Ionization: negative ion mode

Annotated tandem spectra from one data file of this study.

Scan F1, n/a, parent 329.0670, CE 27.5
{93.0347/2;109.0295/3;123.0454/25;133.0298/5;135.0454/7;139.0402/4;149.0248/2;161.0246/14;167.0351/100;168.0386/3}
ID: The ion is C17H13O7-.
Peaks: 123.0454 = C7H7O2- | 133.0298 = C8H5O2- | 135.0454 = C8H7O2- | 139.0402 = C7H7O3- | 161.0246 = C9H5O3- | 167.0351 = C8H7O4-

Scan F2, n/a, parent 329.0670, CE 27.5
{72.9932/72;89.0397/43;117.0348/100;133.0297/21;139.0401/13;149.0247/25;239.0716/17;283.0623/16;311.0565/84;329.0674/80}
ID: The ion is C17H13O7-.
Peaks: 72.9932 = C2HO3- | 89.0397 = C7H5- | 117.0348 = C8H5O- | 133.0297 = C8H5O2- | 139.0401 = C7H7O3- | 149.0247 = C8H5O3- | 239.0716 = C15H11O3- loss of C2H2O4 | 283.0623 = C16H11O5- loss of CH2O2 | 311.0565 = C17H11O6- loss of H2O | 329.0674 = precursor

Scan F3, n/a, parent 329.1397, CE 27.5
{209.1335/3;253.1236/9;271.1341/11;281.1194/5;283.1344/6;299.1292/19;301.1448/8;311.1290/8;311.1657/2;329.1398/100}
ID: The ion is C19H21O5-.
Peaks: 209.1335 = C16H17- | 253.1236 = C17H17O2- loss of C2H4O3 | 271.1341 = C17H19O3- loss of C2H2O2 | 281.1194 = C18H17O3- loss of CH4O2 | 283.1344 = C18H19O3- loss of CH2O2 | 299.1292 = C18H19O4- loss of CH2O | 301.1448 = C18H21O4- loss of CO | 311.1290 = C19H19O4- loss of H2O | 329.1398 = precursor

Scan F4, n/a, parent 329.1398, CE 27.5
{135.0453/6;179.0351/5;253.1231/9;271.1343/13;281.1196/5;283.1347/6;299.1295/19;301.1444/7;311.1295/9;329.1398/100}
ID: The ion is C19H21O5-.
Peaks: 135.0453 = C8H7O2- | 179.0351 = C9H7O4- | 253.1231 = C17H17O2- loss of C2H4O3 | 271.1343 = C17H19O3- loss of C2H2O2 | 281.1196 = C18H17O3- loss of CH4O2 | 283.1347 = C18H19O3- loss of CH2O2 | 299.1295 = C18H19O4- loss of CH2O | 301.1444 = C18H21O4- loss of CO | 311.1295 = C19H19O4- loss of H2O | 329.1398 = precursor

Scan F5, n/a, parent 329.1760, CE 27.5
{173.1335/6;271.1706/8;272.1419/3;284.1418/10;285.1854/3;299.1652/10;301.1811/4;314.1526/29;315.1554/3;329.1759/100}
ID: The ion is C20H25O4-.
Peaks: 173.1335 = C13H17- | 271.1706 = C18H23O2- loss of C2H2O2 | 284.1418 = C18H20O3-• | 285.1854 = C19H25O2- loss of CO2 | 299.1652 = C19H23O3- loss of CH2O | 301.1811 = C19H25O3- loss of CO | 314.1526 = C19H22O4-• | 329.1759 = precursor

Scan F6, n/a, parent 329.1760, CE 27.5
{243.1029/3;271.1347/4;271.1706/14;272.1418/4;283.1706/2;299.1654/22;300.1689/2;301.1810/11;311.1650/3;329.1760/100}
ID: The ion is C20H25O4-.
Peaks: 243.1029 = C15H15O3- loss of C5H10O | 271.1347 = C17H19O3- loss of C3H6O | 271.1706 = C18H23O2- loss of C2H2O2 | 272.1418 = C17H20O3-• | 283.1706 = C19H23O2- loss of CH2O2 | 299.1654 = C19H23O3- loss of CH2O | 301.1810 = C19H25O3- loss of CO | 311.1650 = C20H23O3- loss of H2O | 329.1760 = precursor

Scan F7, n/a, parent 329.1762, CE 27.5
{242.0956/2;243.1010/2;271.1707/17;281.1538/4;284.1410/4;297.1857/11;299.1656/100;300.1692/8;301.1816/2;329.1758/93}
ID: The ion is C20H25O4-.
Peaks: 271.1707 = C18H23O2- loss of C2H2O2 | 299.1656 = C19H23O3- loss of CH2O | 329.1758 = precursor

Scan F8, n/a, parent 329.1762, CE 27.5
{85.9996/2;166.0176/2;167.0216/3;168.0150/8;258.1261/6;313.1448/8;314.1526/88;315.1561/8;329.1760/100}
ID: The ion is C20H25O4-.
Peaks: 313.1448 = C19H21O4- loss of CH4 | 314.1526 = C19H22O4-• | 329.1760 = precursor

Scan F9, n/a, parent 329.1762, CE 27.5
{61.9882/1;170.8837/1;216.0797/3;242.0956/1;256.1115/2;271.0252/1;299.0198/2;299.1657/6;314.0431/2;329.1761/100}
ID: The ion is C20H25O4-.
Peaks: 216.0797 = C13H12O3-• | 242.0956 = C15H14O3-• | 256.1115 = C16H16O3-• | 299.1657 = C19H23O3- loss of CH2O | 329.1761 = precursor

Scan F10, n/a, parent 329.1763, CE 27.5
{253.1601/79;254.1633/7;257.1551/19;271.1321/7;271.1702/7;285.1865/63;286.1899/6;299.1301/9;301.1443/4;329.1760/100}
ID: The ion is C20H25O4-.
Peaks: 253.1601 = C18H21O- loss of C2H4O3 | 257.1551 = C17H21O2- loss of C3H4O2 | 271.1702 = C18H23O2- loss of C2H2O2 | 285.1865 = C19H25O2- loss of CO2 | 299.1301 = C18H19O4- loss of C2H6 | 301.1443 = C18H21O4- loss of C2H4 | 329.1760 = precursor

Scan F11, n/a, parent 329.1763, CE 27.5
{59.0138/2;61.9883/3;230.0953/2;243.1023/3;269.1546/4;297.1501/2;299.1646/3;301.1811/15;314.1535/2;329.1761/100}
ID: The ion is C20H25O4-.
Peaks: 59.0138 = C2H3O2- | 230.0953 = C14H14O3-• | 243.1023 = C15H15O3- loss of C5H10O | 269.1546 = C18H21O2- loss of C2H4O2 | 297.1501 = C19H21O3- loss of CH4O | 301.1811 = C19H25O3- loss of CO | 314.1535 = C19H22O4-• | 329.1761 = precursor

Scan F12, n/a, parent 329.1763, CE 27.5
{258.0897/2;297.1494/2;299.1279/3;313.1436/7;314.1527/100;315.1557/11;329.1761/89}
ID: The ion is C20H25O4-.
Peaks: 314.1527 = C19H22O4-• | 329.1761 = precursor

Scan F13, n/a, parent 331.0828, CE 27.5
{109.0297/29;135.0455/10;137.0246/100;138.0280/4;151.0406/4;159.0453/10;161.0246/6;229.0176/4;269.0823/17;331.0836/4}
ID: Likely formula C17H16O7 ([M-H]-, ion C17H15O7-).
Peaks: 109.0297 = C6H5O2- | 135.0455 = C8H7O2- | 137.0246 = C7H5O3- | 159.0453 = C10H7O2- | 161.0246 = C9H5O3- | 269.0823 = C16H13O4- loss of CH2O3 | 331.0836 = precursor

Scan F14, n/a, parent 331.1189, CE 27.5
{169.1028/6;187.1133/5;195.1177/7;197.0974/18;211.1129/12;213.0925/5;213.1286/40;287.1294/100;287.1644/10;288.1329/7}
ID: Likely formula C18H20O6 ([M-H]-, ion C18H19O6-).
Peaks: 169.1028 = C13H13- | 187.1133 = C13H15O- | 195.1177 = C15H15- | 197.0974 = C14H13O- | 211.1129 = C15H15O- | 213.0925 = C14H13O2- | 213.1286 = C15H17O- | 287.1294 = C17H19O4- loss of CO2

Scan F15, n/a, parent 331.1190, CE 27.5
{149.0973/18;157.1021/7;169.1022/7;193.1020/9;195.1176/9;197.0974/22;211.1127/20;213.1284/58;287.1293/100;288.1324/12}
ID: Likely formula C18H20O6 ([M-H]-, ion C18H19O6-).
Peaks: 149.0973 = C10H13O- | 157.1021 = C12H13- | 169.1022 = C13H13- | 193.1020 = C15H13- | 195.1176 = C15H15- | 197.0974 = C14H13O- | 211.1127 = C15H15O- | 213.1284 = C15H17O- | 287.1293 = C17H19O4- loss of CO2

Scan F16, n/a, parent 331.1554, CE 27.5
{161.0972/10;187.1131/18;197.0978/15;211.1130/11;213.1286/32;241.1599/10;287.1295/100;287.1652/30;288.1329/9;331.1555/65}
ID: Likely formula C19H24O5 ([M-H]-, ion C19H23O5-).
Possible structures for C19H24O5 [M-H]- (probability): 43% Gibberellin A4, C=C1CC23CC1CCC2C12CCC(O)C(C)(C(=O)O1)C2C3C(=O)O | 5% Gibberellin A61, C=C1CC23CC1CCC2C12OC(=O)C(C)(CCC1O)C2C3C(=O)O | 4% CC(O)C1=CC2(C=CC3C(C4OCC(C)(C)CO4)C=CC32)OC1=O | 48% something else
Peaks: 161.0972 = C11H13O- | 187.1131 = C13H15O- | 197.0978 = C14H13O- | 211.1130 = C15H15O- | 213.1286 = C15H17O- | 241.1599 = C17H21O- loss of C2H2O4 | 287.1295 = C17H19O4- loss of C2H4O | 287.1652 = C18H23O3- loss of CO2 | 331.1555 = precursor

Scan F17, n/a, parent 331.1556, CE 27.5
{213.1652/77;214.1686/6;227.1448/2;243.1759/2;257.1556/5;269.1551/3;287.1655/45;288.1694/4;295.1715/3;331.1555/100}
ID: Likely formula C19H24O5 ([M-H]-, ion C19H23O5-). Class: Prenol lipids.
Possible structures for C19H24O5 [M-H]- (probability): 26% CC12CCCC3(OC1=O)C2C(C(=O)O)C12CC(CCC13)C1(CO1)C2 | 12% CC1=CC2(C=C(C(=O)O)C34CCCC(C)(C)C3CC2OC4)OC1=O | 10% Gibberellin A4, C=C1CC23CC1CCC2C12CCC(O)C(C)(C(=O)O1)C2C3C(=O)O | 9% CC1=CC2(OC1=O)C(=CC(=O)O)C13CCCC(C)(C)C1CC2OC3 | 8% Gibberellin A51, C=C1CC23CC1CCC2C12CC(O)CC(C)(C(=O)O1)C2C3C(=O)O | 35% something else
Peaks: 213.1652 = C16H21- | 257.1556 = C17H21O2- loss of C2H2O3 | 287.1655 = C18H23O3- loss of CO2 | 331.1555 = precursor

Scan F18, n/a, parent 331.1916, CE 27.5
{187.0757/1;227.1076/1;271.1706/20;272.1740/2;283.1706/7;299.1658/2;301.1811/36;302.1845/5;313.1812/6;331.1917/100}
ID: The ion is C20H27O4-. Class: Prenol lipids.
Peaks: 187.0757 = C12H11O2- | 271.1706 = C18H23O2- loss of C2H4O2 | 283.1706 = C19H23O2- loss of CH4O2 | 299.1658 = C19H23O3- loss of CH4O | 301.1811 = C19H25O3- loss of CH2O | 313.1812 = C20H25O3- loss of H2O | 331.1917 = precursor

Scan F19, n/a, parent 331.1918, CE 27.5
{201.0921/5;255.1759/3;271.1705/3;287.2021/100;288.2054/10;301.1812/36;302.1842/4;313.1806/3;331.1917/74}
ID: The ion is C20H27O4-.
Peaks: 201.0921 = C13H13O2- | 287.2021 = C19H27O2- loss of CO2 | 301.1812 = C19H25O3- loss of CH2O | 331.1917 = precursor

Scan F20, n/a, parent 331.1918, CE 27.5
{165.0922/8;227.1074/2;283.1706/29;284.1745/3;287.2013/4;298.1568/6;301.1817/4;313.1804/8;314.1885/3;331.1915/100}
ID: The ion is C20H27O4-.
Peaks: 165.0922 = C10H13O2- | 227.1074 = C15H15O2- | 283.1706 = C19H23O2- loss of CH4O2 | 287.2013 = C19H27O2- loss of CO2 | 301.1817 = C19H25O3- loss of CH2O | 313.1804 = C20H25O3- loss of H2O | 314.1885 = C20H26O3-• | 331.1915 = precursor

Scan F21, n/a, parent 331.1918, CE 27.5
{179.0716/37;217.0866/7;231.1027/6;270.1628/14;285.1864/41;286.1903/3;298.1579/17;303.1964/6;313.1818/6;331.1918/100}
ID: The ion is C20H27O4-.
Peaks: 179.0716 = C10H11O3- | 217.0866 = C13H13O3- | 231.1027 = C14H15O3- | 270.1628 = C18H22O2-• | 285.1864 = C19H25O2- loss of CH2O2 | 298.1579 = C19H22O3-• | 303.1964 = C19H27O3- loss of CO | 313.1818 = C20H25O3- loss of H2O | 331.1918 = precursor

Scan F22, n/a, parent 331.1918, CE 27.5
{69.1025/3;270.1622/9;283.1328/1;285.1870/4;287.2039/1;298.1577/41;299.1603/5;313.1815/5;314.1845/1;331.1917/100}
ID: The ion is C20H27O4-. Class: Prenol lipids.
Peaks: 270.1622 = C18H22O2-• | 285.1870 = C19H25O2- loss of CH2O2 | 298.1577 = C19H22O3-• | 313.1815 = C20H25O3- loss of H2O | 331.1917 = precursor

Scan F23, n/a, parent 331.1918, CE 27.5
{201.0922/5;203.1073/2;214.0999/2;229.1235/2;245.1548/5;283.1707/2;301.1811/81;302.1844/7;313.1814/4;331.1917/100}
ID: The ion is C20H27O4-. Class: Prenol lipids.
Peaks: 201.0922 = C13H13O2- | 245.1548 = C16H21O2- loss of C4H6O2 | 301.1811 = C19H25O3- loss of CH2O | 313.1814 = C20H25O3- loss of H2O | 331.1917 = precursor

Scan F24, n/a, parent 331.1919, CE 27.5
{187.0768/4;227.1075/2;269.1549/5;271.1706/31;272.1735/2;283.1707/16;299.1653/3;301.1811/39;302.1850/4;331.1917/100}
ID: The ion is C20H27O4-. Class: Prenol lipids.
Peaks: 187.0768 = C12H11O2- | 227.1075 = C15H15O2- | 269.1549 = C18H21O2- loss of C2H6O2 | 271.1706 = C18H23O2- loss of C2H4O2 | 283.1707 = C19H23O2- loss of CH4O2 | 299.1653 = C19H23O3- loss of CH4O | 301.1811 = C19H25O3- loss of CH2O | 331.1917 = precursor

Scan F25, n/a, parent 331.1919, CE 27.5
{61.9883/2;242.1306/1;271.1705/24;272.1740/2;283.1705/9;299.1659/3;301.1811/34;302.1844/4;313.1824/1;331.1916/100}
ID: The ion is C20H27O4-. Class: Prenol lipids.
Peaks: 271.1705 = C18H23O2- loss of C2H4O2 | 283.1705 = C19H23O2- loss of CH4O2 | 299.1659 = C19H23O3- loss of CH4O | 301.1811 = C19H25O3- loss of CH2O | 331.1916 = precursor

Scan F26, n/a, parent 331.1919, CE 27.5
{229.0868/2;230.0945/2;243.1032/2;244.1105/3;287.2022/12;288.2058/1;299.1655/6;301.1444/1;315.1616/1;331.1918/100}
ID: The ion is C20H27O4-.
Peaks: 229.0868 = C14H13O3- | 230.0945 = C14H14O3-• | 243.1032 = C15H15O3- loss of C5H12O | 244.1105 = C15H16O3-• | 287.2022 = C19H27O2- loss of CO2 | 299.1655 = C19H23O3- loss of CH4O | 301.1444 = C18H21O4- loss of C2H6 | 315.1616 = C19H23O4- loss of CH4 | 331.1918 = precursor

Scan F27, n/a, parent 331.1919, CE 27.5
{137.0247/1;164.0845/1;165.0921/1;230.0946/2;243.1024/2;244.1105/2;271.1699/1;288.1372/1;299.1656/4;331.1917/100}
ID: The ion is C20H27O4-.
Peaks: 137.0247 = C7H5O3- | 164.0845 = C10H12O2-• | 165.0921 = C10H13O2- | 230.0946 = C14H14O3-• | 243.1024 = C15H15O3- loss of C5H12O | 244.1105 = C15H16O3-• | 271.1699 = C18H23O2- loss of C2H4O2 | 288.1372 = C17H20O4-• | 299.1656 = C19H23O3- loss of CH4O | 331.1917 = precursor

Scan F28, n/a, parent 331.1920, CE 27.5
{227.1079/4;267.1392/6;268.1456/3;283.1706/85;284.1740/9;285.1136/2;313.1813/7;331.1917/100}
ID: The ion is C20H27O4-.
Peaks: 227.1079 = C15H15O2- | 267.1392 = C18H19O2- loss of C2H8O2 | 283.1706 = C19H23O2- loss of CH4O2 | 313.1813 = C20H25O3- loss of H2O | 331.1917 = precursor

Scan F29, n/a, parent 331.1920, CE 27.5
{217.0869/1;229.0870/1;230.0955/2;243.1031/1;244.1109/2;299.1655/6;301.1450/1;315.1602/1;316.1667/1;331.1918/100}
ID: The ion is C20H27O4-.
Peaks: 217.0869 = C13H13O3- | 229.0870 = C14H13O3- | 230.0955 = C14H14O3-• | 243.1031 = C15H15O3- loss of C5H12O | 244.1109 = C15H16O3-• | 299.1655 = C19H23O3- loss of CH4O | 301.1450 = C18H21O4- loss of C2H6 | 315.1602 = C19H23O4- loss of CH4 | 331.1918 = precursor

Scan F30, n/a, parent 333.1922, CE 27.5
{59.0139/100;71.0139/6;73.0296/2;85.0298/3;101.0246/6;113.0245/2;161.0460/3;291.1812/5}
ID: Likely formula C16H30O7 ([M-H]-, ion C16H29O7-). Class: Fatty Acyls.
Peaks: 59.0139 = C2H3O2- | 71.0139 = C3H3O2- | 101.0246 = C4H5O3- | 291.1812 = C14H27O6- loss of C2H2O
